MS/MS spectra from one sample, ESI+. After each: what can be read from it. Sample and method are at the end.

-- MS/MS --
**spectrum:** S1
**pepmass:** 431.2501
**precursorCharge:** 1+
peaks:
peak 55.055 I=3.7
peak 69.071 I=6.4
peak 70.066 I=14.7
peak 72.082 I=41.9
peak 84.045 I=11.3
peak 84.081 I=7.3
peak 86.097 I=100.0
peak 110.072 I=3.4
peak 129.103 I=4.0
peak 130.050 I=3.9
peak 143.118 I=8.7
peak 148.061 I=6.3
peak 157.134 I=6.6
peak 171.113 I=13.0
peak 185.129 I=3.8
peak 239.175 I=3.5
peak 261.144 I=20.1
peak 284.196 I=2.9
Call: Likely formula C19H34N4O7 ([M+H]+, ion C19H35N4O7+). Likely class: Polypeptides. Collision energy 27.5.
Peak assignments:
  69.071 C5H9+
  70.066 C4H8N+
  72.082 C4H10N+
  84.045 C4H6NO+
  84.081 C5H10N+
  86.097 C5H12N+
  129.103 C6H13N2O+
  143.118 C7H15N2O+
  148.061 C5H10NO4+
  157.134 C8H17N2O+
  171.113 C8H15N2O2+
  261.144 C11H21N2O5+

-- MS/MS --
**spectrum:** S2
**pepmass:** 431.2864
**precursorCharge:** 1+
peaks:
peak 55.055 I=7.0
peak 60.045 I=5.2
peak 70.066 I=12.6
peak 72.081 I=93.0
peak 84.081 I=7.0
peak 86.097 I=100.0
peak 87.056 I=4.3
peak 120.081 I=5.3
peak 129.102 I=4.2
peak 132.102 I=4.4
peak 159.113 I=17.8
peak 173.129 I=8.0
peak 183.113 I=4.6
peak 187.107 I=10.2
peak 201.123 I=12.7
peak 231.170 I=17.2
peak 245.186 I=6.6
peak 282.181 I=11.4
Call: Likely formula C20H38N4O6 ([M+H]+, ion C20H39N4O6+). Collision energy 27.5.
Peak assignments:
  55.055 C4H7+
  60.045 C2H6NO+
  70.066 C4H8N+
  72.081 C4H10N+
  84.081 C5H10N+
  86.097 C5H12N+
  87.056 C3H7N2O+
  120.081 C8H10N+
  129.102 C6H13N2O+
  132.102 C6H14NO2+
  159.113 C7H15N2O2+
  173.129 C8H17N2O2+
  183.113 C9H15N2O2+
  187.107 C8H15N2O3+
  201.123 C9H17N2O3+
  231.170 C11H23N2O3+
  245.186 C12H25N2O3+
  282.181 C14H24N3O3+

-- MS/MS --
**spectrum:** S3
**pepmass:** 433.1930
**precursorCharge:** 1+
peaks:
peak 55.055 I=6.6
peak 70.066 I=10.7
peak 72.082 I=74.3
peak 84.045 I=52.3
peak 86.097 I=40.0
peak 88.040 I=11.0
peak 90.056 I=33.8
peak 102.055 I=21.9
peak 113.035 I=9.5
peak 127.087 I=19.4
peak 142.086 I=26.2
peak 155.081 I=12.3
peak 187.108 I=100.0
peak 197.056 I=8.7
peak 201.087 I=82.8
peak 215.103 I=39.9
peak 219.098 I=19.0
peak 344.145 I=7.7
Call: Likely formula C17H28N4O9 ([M+H]+, ion C17H29N4O9+). Likely class: Polypeptides. Collision energy 27.5.
Peak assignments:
  55.055 C4H7+
  70.066 C4H8N+
  72.082 C4H10N+
  84.045 C4H6NO+
  86.097 C5H12N+
  88.040 C3H6NO2+
  90.056 C3H8NO2+
  102.055 C4H8NO2+
  113.035 C4H5N2O2+
  127.087 C6H11N2O+
  142.086 C7H12NO2+
  155.081 C7H11N2O2+
  187.108 C8H15N2O3+
  197.056 C8H9N2O4+
  201.087 C8H13N2O4+
  215.103 C9H15N2O4+
  219.098 C8H15N2O5+
  344.145 C14H22N3O7+
Possible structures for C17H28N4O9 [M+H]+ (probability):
  CC(NC(=O)C(CCC(=O)O)NC(=O)C(NC(=O)C(N)CC(=O)O)C(C)C)C(=O)O (in silico) (20%)
  something else (80%)

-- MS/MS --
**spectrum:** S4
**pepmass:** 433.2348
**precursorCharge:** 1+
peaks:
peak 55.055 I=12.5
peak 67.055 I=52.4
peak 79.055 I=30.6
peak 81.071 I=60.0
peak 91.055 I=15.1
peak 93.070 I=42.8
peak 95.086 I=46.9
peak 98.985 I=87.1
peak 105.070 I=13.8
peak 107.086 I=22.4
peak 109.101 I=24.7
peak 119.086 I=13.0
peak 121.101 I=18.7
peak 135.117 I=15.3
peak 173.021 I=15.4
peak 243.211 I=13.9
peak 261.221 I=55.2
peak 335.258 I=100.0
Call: Likely formula C21H37O7P ([M+H]+, ion C21H38O7P+). Likely class: Glycerophospholipids. Collision energy 27.5.
Peak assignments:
  55.055 C4H7+
  67.055 C5H7+
  79.055 C6H7+
  81.071 C6H9+
  91.055 C7H7+
  93.070 C7H9+
  95.086 C7H11+
  98.985 H4O4P+
  105.070 C8H9+
  107.086 C8H11+
  109.101 C8H13+
  119.086 C9H11+
  121.101 C9H13+
  135.117 C10H15+
  173.021 C3H10O6P+
  243.211 C18H27+
  261.221 C18H29O+
  335.258 C21H35O3+

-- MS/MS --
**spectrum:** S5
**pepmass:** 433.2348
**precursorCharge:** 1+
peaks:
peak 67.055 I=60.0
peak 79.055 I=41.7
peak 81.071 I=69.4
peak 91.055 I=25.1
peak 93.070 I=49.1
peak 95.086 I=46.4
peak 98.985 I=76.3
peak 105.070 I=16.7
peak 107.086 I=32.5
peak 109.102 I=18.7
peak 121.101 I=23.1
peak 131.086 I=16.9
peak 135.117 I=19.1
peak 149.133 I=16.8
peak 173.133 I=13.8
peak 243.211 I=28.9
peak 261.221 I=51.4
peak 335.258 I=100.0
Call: Likely formula C21H37O7P ([M+H]+, ion C21H38O7P+). Likely class: Glycerophospholipids. Collision energy 27.5.
Peak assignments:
  67.055 C5H7+
  79.055 C6H7+
  81.071 C6H9+
  91.055 C7H7+
  93.070 C7H9+
  95.086 C7H11+
  98.985 H4O4P+
  105.070 C8H9+
  107.086 C8H11+
  109.102 C8H13+
  121.101 C9H13+
  131.086 C10H11+
  135.117 C10H15+
  149.133 C11H17+
  173.133 C13H17+
  243.211 C18H27+
  261.221 C18H29O+
  335.258 C21H35O3+

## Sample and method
Source given for the study: Portulaca oleracea
Instrument: Q Exactive
Study: Reference metabolome of Portulaca oleracea, several tissues, redundant spectra removed
